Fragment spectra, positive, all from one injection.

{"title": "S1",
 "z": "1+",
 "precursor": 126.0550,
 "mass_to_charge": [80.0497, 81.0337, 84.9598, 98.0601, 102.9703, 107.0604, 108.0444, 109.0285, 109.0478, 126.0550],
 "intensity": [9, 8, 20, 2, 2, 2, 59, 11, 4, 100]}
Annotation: C6H8NO2+; most likely C6H7NO2 as [M+H]+. No structure assigned. Class: Phenols. Eluted at 583 s.
Peak assignments: 80.0497 = C5H6N+ (CH2O2 lost); 81.0337 = C5H5O+ (CH3NO lost); 108.0444 = C6H6NO+ (H2O lost); 109.0285 = C6H5O2+ (NH3 lost); 126.0550 = C6H8NO2+ precursor
Structure candidates for C6H7NO2 [M+H]+, most likely first: 4-aminobenzene-1,3-diol, Nc1ccc(O)cc1O: 4%; 4-Aminocatechol, Nc1ccc(O)c(O)c1: 4%; 3-aminobenzene-1,2-diol, Nc1cccc(O)c1O: 4%; 2-aminobenzene-1,3-diol, Nc1c(O)cccc1O: 4%; aminohydroquinone, Nc1cc(O)ccc1O: 4%; something else: 80%

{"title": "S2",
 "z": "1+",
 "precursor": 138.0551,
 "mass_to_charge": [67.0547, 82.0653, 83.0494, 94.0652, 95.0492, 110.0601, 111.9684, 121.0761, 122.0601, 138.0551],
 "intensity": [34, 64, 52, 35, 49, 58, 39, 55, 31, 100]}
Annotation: The ion is C7H8NO2+. Eluted at 584 s.
Peak assignments: 67.0547 = C5H7+ (C2HNO2 lost); 82.0653 = C5H8N+ (C2O2 lost); 83.0494 = C5H7O+ (C2HNO lost); 94.0652 = C6H8N+ (CO2 lost); 95.0492 = C6H7O+ (HNCO lost); 110.0601 = C6H8NO+ (CO lost); 138.0551 = C7H8NO2+ precursor

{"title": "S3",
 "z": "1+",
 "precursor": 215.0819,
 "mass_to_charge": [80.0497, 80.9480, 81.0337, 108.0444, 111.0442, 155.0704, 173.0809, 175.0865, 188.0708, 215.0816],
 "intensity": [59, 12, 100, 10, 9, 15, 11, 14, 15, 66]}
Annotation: The ion is C12H11N2O2+. Eluted at 584 s.
Peak assignments: 80.0497 = C5H6N+; 81.0337 = C5H5O+; 108.0444 = C6H6NO+; 111.0442 = C6H7O2+; 188.0708 = C11H10NO2+ (HCN lost); 215.0816 = C12H11N2O2+ precursor

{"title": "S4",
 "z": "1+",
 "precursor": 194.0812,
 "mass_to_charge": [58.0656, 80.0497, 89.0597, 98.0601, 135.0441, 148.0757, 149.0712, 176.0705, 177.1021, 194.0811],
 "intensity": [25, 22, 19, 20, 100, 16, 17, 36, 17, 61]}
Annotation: C10H12NO3+; most likely C10H11NO3 as [M+H]+. No structure assigned. Eluted at 586 s.
Peak assignments: 58.0656 = C3H8N+; 80.0497 = C5H6N+; 89.0597 = C4H9O2+; 98.0601 = C5H8NO+ (C5H4O2 lost); 135.0441 = C8H7O2+ (C2H5NO lost); 148.0757 = C9H10NO+ (CH2O2 lost); 176.0705 = C10H10NO2+ (H2O lost); 194.0811 = C10H12NO3+ precursor
Structure candidates for C10H11NO3 [M+H]+, most likely first: N-[(E)-2-(2,5-dihydroxyphenyl)ethenyl]-N-methylformamide, CN(C=O)C=Cc1cc(O)ccc1O: 33%; N-[(E)-2-(2,5-dihydroxyphenyl)ethenyl]acetamide, CC(=O)NC=Cc1cc(O)ccc1O: 18%; 9-hydroxy-5,8,9,9a-tetrahydro-4H-furo[2,3-g]indolizin-7-one, O=C1CC(O)C2c3ccoc3CCN12: 3%; something else: 46%

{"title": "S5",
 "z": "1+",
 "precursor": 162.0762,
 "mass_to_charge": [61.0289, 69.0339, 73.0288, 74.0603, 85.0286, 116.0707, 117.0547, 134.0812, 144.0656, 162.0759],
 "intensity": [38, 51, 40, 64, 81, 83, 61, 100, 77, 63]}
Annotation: The ion is C6H12NO4+. Eluted at 588 s.
Peak assignments: 61.0289 = C2H5O2+; 69.0339 = C4H5O+ (C2H7NO3 lost); 73.0288 = C3H5O2+ (C3H7NO2 lost); 74.0603 = C3H8NO+ (C3H4O3 lost); 85.0286 = C4H5O2+ (C2H7NO2 lost); 116.0707 = C5H10NO2+ (CH2O2 lost); 117.0547 = C5H9O3+ (CH3NO lost); 134.0812 = C5H12NO3+ (CO lost); 144.0656 = C6H10NO3+ (H2O lost); 162.0759 = C6H12NO4+ precursor

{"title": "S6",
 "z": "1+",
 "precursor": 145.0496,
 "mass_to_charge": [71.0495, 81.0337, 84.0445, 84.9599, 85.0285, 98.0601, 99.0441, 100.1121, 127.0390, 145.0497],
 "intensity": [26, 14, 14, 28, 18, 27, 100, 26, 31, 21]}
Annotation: The ion is C6H9O4+. Eluted at 589 s.
Peak assignments: 71.0495 = C4H7O+ (C2H2O3 lost); 81.0337 = C5H5O+ (CH2O2 + H2O lost); 85.0285 = C4H5O2+ (C2H4O2 lost); 99.0441 = C5H7O2+ (CH2O2 lost); 127.0390 = C6H7O3+ (H2O lost); 145.0497 = C6H9O4+ precursor

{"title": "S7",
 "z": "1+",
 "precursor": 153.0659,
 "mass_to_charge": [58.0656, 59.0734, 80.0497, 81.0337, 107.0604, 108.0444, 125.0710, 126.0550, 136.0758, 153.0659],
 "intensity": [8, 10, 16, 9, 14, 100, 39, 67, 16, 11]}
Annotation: C7H9N2O2+; most likely C7H8N2O2 as [M+H]+. No structure assigned. Eluted at 593 s.
Peak assignments: 80.0497 = C5H6N+ (C2H3NO2 lost); 81.0337 = C5H5O+ (C2H4N2O lost); 107.0604 = C6H7N2+ (CH2O2 lost); 108.0444 = C6H6NO+ (CH3NO lost); 125.0710 = C6H9N2O+ (CO lost); 126.0550 = C6H8NO2+ (HCN lost); 153.0659 = C7H9N2O2+ precursor

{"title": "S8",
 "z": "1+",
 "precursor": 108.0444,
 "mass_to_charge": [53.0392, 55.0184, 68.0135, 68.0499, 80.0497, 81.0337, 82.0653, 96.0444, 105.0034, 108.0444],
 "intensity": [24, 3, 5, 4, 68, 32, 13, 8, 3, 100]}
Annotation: The ion is C6H6NO+. Eluted at 593 s.
Peak assignments: 53.0392 = C4H5+ (C2HNO lost); 55.0184 = C3H3O+ (C3H3N lost); 68.0135 = C3H2NO+ (C3H4 lost); 80.0497 = C5H6N+ (CO lost); 81.0337 = C5H5O+ (HCN lost); 108.0444 = C6H6NO+ precursor
Structure candidates, most likely first: 3-amino-4-hydroxycyclohexa-2,5-dien-1-one, NC1=CC(=O)C=CC1O as [M+H-H2O]+: 6%; Pyridine-3-carbaldehyde, O=Cc1cccnc1 as [M+H]+: 5%; something else: 89%

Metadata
Organism: Homo sapiens
Mass spectrometer: Q Exactive
This injection: material: human milk
Tags: Human milk, Breastmilk
Accession: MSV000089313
